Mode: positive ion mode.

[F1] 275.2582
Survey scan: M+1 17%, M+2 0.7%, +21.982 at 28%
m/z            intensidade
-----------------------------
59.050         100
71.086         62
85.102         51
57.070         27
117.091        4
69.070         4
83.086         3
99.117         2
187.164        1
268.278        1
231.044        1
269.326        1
Likely formula C16H34O3 ([M+H]+, ion C16H35O3+). Retention time: 318 s. Collision energy 35.
Ranked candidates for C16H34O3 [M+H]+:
  0.11 1-(1-decoxypropan-2-yloxy)propan-2-ol, CCCCCCCCCCOCC(C)OCC(C)O
  0.08 CC(C)CCCC(C)CCOCC(C)OCC(C)O (in silico)
  0.81 not listed

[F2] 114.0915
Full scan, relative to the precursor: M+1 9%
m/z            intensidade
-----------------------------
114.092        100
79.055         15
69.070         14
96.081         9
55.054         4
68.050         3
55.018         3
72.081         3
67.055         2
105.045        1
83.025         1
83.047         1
Fragment formulas: 96.081 C6H10N+, 79.055 C6H7+, 69.070 C5H9+, 68.050 C4H6N+, 55.054 C4H7+, 55.018 C3H3O+. The ion is C6H12NO+. Retention time: 318 s. Collision energy 35.

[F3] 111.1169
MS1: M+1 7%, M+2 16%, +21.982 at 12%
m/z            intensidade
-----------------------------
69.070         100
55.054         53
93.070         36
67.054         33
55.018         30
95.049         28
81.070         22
Assigned ions: 69.070 C5H9+, 55.054 C4H7+. The ion is C8H15+. Retention time: 319 s. Collision energy 35.

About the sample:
Species: Vibrio cholerae
MS platform: Thermo Fusion Orbitrap
Study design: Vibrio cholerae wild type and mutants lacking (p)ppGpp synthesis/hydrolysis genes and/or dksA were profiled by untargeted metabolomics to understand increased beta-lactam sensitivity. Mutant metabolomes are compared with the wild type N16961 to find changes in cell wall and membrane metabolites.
Material: bacterial cells
Strain: N16961 background
Method: rp pos
Project: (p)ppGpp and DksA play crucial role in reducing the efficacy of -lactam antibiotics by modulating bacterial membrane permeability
